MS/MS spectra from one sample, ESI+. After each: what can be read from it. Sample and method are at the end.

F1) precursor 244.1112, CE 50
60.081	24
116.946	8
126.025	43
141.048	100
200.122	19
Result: The ion is C10H18N3O2S+. Class: Carboxylic acids and derivatives. RT 422 s.
Annotated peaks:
  200.122 C9H18N3S+ (CO2 lost)
  141.048 C6H9N2S+
  126.025 C5H6N2S+•
  60.081 C3H10N+

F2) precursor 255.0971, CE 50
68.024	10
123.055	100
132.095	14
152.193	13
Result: The ion is C11H15N2O5+. RT 428 s.
Annotated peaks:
  123.055 C6H7N2O+

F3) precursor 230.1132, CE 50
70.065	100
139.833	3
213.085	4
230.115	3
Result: The ion is C9H16N3O4+. RT 640 s.
Annotated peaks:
  230.115 precursor
  70.065 C4H8N+
Candidates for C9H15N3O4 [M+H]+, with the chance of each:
  Pro-Gly-Gly, O=C(O)CNC(=O)CNC(=O)C1CCCN1 (0.28)
  other (0.72)

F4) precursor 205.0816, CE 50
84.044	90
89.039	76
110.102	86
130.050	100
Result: The ion is C7H13N2O5+. RT 717 s.
Annotated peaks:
  130.050 C5H8NO3+ (C2H5NO2 lost)
  84.044 C4H6NO+
Candidates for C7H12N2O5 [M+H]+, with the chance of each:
  glycyl-glutamate, NCC(=O)NC(CCC(=O)O)C(=O)O (0.44)
  Glutamylglycine, NC(CCC(=O)NCC(=O)O)C(=O)O (0.33)
  other (0.23)

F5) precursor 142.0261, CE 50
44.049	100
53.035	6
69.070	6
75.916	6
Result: The ion is C2H9NO4P+. RT 769 s.
Annotated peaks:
  44.049 C2H6N+ (H3PO4 lost)
Candidates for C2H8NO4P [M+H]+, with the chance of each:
  Ethanolamine phosphate, NCCOP(=O)(O)O (0.43)
  other (0.57)

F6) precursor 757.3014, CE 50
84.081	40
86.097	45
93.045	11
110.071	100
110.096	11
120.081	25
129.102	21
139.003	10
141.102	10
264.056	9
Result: Precursor ion composition C23H51F2N4O21+; no structure assigned. RT 777 s.
Annotated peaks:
  141.102 C7H13N2O+
  129.102 C6H13N2O+
  110.096 C7H12N+
  110.071 C5H8N3+
  86.097 C5H12N+
  84.081 C5H10N+

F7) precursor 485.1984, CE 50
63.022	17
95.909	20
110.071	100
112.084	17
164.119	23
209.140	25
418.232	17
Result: Likely formula C19H28N6O9 ([M+H]+, ion C19H29N6O9+). RT 802 s.
Annotated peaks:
  209.140 C10H17N4O+
  164.119 C9H14N3+
  110.071 C5H8N3+
Candidates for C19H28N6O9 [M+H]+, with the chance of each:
  CC(C)C(NC(=O)C(N)Cc1cnc[nH]1)C(=O)NC(CC(=O)O)C(=O)NC(CC(=O)O)C(=O)O (in silico) (0.14)
  other (0.86)

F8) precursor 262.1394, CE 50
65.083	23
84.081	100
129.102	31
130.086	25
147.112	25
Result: Likely formula C10H19N3O5 ([M+H]+, ion C10H20N3O5+). Class: Carboxylic acids and derivatives. RT 809 s.
Annotated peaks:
  147.112 C6H15N2O2+
  130.086 C6H12NO2+
  129.102 C6H13N2O+
  84.081 C5H10N+
Candidates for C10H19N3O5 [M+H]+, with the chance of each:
  Aspartylysine, NCCCCC(NC(=O)CC(N)C(=O)O)C(=O)O (0.48)
  Alpha-Aspartyl-lysine, NCCCCC(NC(=O)C(N)CC(=O)O)C(=O)O (0.03)
  other (0.49)

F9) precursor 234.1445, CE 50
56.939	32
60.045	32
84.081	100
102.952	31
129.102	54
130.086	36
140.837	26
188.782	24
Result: Likely formula C9H19N3O4 ([M+H]+, ion C9H20N3O4+). Class: Carboxylic acids and derivatives. RT 869 s.
Annotated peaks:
  130.086 C6H12NO2+
  129.102 C6H13N2O+
  84.081 C5H10N+
  60.045 C2H6NO+
Candidates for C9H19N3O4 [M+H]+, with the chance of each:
  Seryl-lysine, NCCCCC(NC(=O)C(N)CO)C(=O)O (0.32)
  Lysyl-serine, NCCCCC(N)C(=O)NC(CO)C(=O)O (0.05)
  other (0.63)

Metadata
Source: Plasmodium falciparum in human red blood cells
MS platform: Thermo Orbitrap Exploris 240
Sample: material: red blood cells; dose: 41 µM; health: infected; strain: PfD7-GFP; time: 8 h; chromatography: HILIC; Atlantis Premier BEH Z-HILIC (100 x 2.1mm, 1.7um)
Title: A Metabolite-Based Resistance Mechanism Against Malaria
